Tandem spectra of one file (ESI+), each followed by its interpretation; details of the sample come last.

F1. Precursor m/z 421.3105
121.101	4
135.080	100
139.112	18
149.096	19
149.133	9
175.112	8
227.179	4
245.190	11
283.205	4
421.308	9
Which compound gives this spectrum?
Best ion formula, uncertain: C29H41O2+. Estimated probability 0.81. Eluted at 7.6 min.
Annotated peaks: 135.080: C9H11O+; 139.112: C9H15O+; 149.096: C10H13O+; 149.133: C11H17+; 175.112: C12H15O+; 227.179: C17H23+; 245.190: C17H25O+; 283.205: C20H27O+; 421.308: C29H41O2+ (precursor)

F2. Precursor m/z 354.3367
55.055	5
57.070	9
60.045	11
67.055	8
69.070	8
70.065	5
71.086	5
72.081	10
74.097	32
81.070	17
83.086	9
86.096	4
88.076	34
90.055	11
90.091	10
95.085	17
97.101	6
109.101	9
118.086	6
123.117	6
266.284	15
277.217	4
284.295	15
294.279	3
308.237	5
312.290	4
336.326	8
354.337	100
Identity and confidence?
The ion is C22H44NO2+. Estimated probability 0.99. Eluted at 7.6 min.
Annotated peaks: 55.055: C4H7+; 57.070: C4H9+; 60.045: C2H6NO+; 67.055: C5H7+; 69.070: C5H9+; 70.065: C4H8N+; 71.086: C5H11+; 72.081: C4H10N+; 74.097: C4H12N+; 81.070: C6H9+; 83.086: C6H11+; 86.096: C5H12N+; 88.076: C4H10NO+; 90.055: C3H8NO2+; 90.091: C4H12NO+; 95.085: C7H11+; 97.101: C7H13+; 109.101: C8H13+; 118.086: C5H12NO2+; 123.117: C9H15+; 266.284: C18H36N+ (C4H8O2 lost); 284.295: C18H38NO+ (C4H6O lost); 294.279: C19H36NO+ (C3H8O lost); 312.290: C19H38NO2+ (C3H6 lost); 336.326: C22H42NO+ (H2O lost); 354.337: C22H44NO2+ (precursor)

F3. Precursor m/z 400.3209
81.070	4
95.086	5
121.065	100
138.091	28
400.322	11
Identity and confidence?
Lipid FA 18:2 amide of tyramine (C26H41NO2, [M+H]+), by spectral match. Could also be *NCc1cccc(OC)c1 with * = one 18:2 acyl chain. Class: N-acyl amide. Eluted at 7.7 min.
Annotated peaks: 81.070: C6H9+; 95.086: C7H11+; 121.065: C8H9O+; 138.091: C8H12NO+; 400.322: C26H42NO2+ (precursor)

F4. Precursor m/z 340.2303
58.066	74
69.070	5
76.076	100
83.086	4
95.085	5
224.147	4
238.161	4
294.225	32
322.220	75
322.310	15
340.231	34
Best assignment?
Best ion formula, uncertain: C19H34NO2S+. Estimated probability 0.68. Eluted at 7.7 min.
Candidates for C19H33NO2S [M+H]+, with the chance of each: 24% 16-(1,3-thiazol-4-yl)hexadecanoic acid, O=C(O)CCCCCCCCCCCCCCCc1cscn1; 76% other
Annotated peaks: 58.066: C3H8N+; 69.070: C5H9+; 76.076: C3H10NO+; 83.086: C6H11+; 95.085: C7H11+; 224.147: C13H22NS+; 238.161: C14H24NS+; 294.225: C18H32NS+ (CH2O2 lost); 322.220: C19H32NOS+ (H2O lost); 340.231: C19H34NO2S+ (precursor)

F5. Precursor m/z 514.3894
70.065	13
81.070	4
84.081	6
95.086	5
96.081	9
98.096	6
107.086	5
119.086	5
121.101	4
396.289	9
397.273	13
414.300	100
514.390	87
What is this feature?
Best ion formula, uncertain: C32H52NO4+. Estimated probability 0.80. Eluted at 7.7 min.
Annotated peaks: 70.065: C4H8N+; 81.070: C6H9+; 84.081: C5H10N+; 95.086: C7H11+; 96.081: C6H10N+; 98.096: C6H12N+; 107.086: C8H11+; 119.086: C9H11+; 396.289: C26H38NO2+; 397.273: C26H37O3+; 414.300: C26H40NO3+; 514.390: C32H52NO4+ (precursor)

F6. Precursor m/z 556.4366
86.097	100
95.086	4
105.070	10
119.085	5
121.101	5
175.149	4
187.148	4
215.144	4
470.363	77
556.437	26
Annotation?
Best ion formula, uncertain: C35H58NO4+. Estimated probability 0.80. Eluted at 7.8 min.
Annotated peaks: 86.097: C5H12N+; 95.086: C7H11+; 105.070: C8H9+; 119.085: C9H11+; 175.149: C13H19+; 187.148: C14H19+; 215.144: C15H19O+; 470.363: C30H48NO3+ (C5H10O lost); 556.437: C35H58NO4+ (precursor)

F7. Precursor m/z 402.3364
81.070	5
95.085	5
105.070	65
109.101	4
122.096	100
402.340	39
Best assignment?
Likely formula C26H43NO2 ([M+H]+, ion C26H44NO2+). Likely class: Fatty Acyls. Estimated probability 0.74. Eluted at 7.9 min.
Annotated peaks: 81.070: C6H9+; 95.085: C7H11+; 105.070: C8H9+; 109.101: C8H13+; 122.096: C8H12N+; 402.340: C26H44NO2+ (precursor)

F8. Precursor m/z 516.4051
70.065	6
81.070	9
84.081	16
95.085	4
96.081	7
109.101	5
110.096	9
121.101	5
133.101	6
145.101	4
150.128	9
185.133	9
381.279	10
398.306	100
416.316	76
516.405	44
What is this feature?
Best ion formula, uncertain: C32H54NO4+. Estimated probability 0.83. Eluted at 7.9 min.
Annotated peaks: 70.065: C4H8N+; 81.070: C6H9+; 84.081: C5H10N+; 95.085: C7H11+; 96.081: C6H10N+; 109.101: C8H13+; 110.096: C7H12N+; 133.101: C10H13+; 145.101: C11H13+; 150.128: C10H16N+; 185.133: C14H17+; 398.306: C26H40NO2+; 416.316: C26H42NO3+; 516.405: C32H54NO4+ (precursor)

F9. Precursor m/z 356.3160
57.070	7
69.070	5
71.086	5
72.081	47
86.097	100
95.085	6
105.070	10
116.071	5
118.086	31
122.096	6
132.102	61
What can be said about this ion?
C21H41NO3, [M+H]+: CCCCCCCCCCCCCCC(=O)NC(CC(C)C)C(=O)O or an isomer (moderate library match). Ambiguous: CCCCCCCCCCCCCCCC(=O)NC(CCC)C(=O)O fits too. Eluted at 7.9 min.
Annotated peaks: 57.070: C4H9+; 69.070: C5H9+; 71.086: C5H11+; 72.081: C4H10N+; 86.097: C5H12N+; 95.085: C7H11+; 105.070: C8H9+; 118.086: C5H12NO2+; 132.102: C6H14NO2+

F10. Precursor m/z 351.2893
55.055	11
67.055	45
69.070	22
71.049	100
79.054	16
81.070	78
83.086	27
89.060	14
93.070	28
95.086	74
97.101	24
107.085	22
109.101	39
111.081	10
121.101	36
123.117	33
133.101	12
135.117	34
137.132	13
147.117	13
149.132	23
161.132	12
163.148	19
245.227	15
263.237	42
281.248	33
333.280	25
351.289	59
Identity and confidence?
Level 3: related to FA 18:2;O, with +C4H6 (+54.0470 Da). Ion C22H39O3+, neutral C22H38O3. The scaffold is a hypothesis. Eluted at 8.1 min.
Annotated peaks: 55.055: C4H7+; 67.055: C5H7+; 69.070: C5H9+; 71.049: C4H7O+; 79.054: C6H7+; 81.070: C6H9+; 83.086: C6H11+; 93.070: C7H9+; 95.086: C7H11+; 97.101: C7H13+; 107.085: C8H11+; 109.101: C8H13+; 111.081: C7H11O+; 123.117: C9H15+; 133.101: C10H13+; 135.117: C10H15+; 137.132: C10H17+; 147.117: C11H15+; 149.132: C11H17+; 161.132: C12H17+; 163.148: C12H19+; 351.289: C22H39O3+ (precursor)

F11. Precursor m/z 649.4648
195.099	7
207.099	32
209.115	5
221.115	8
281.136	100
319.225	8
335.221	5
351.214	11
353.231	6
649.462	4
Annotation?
Likely formula C36H66O8 ([M+Na]+, ion C36H66NaO8+). Likely class: Fatty Acyls. Estimated probability 0.92. Eluted at 8.1 min.
Candidates for C36H66O8 [M+Na]+, with the chance of each: 10% CCCCCC=CCC(O)C(O)CCCCCCCC(=O)OOOC(=O)CCCCCCCC=CCC(O)CCCCCC (in silico); 90% other
Annotated peaks: 195.099: C9H16NaO3+; 207.099: C10H16NaO3+; 209.115: C10H18NaO3+; 221.115: C11H18NaO3+; 281.136: C13H22NaO5+; 319.225: C18H32NaO3+; 335.221: C20H31O4+; 351.214: C18H32NaO5+; 353.231: C18H34NaO5+; 649.462: C36H66NaO8+ (precursor)

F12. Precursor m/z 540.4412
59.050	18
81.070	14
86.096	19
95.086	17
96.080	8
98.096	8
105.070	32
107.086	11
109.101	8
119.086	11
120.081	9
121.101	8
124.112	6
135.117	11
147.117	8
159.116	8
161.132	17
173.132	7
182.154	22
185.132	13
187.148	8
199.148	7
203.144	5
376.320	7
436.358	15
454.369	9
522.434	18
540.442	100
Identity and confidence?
Best ion formula, uncertain: C35H58NO3+. Estimated probability 0.55. Eluted at 8.1 min.
Annotated peaks: 59.050: C3H7O+; 81.070: C6H9+; 86.096: C5H12N+; 95.086: C7H11+; 96.080: C6H10N+; 98.096: C6H12N+; 105.070: C8H9+; 107.086: C8H11+; 109.101: C8H13+; 119.086: C9H11+; 120.081: C8H10N+; 124.112: C8H14N+; 135.117: C10H15+; 147.117: C11H15+; 159.116: C12H15+; 161.132: C12H17+; 173.132: C13H17+; 182.154: C11H20NO+; 185.132: C14H17+; 187.148: C14H19+; 199.148: C15H19+; 203.144: C14H19O+; 376.320: C24H42NO2+; 436.358: C30H46NO+; 454.369: C30H48NO2+ (C5H10O lost); 540.442: C35H58NO3+ (precursor)

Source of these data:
Source given for the study: environmental samples
Acquired on: Q Exactive
Method: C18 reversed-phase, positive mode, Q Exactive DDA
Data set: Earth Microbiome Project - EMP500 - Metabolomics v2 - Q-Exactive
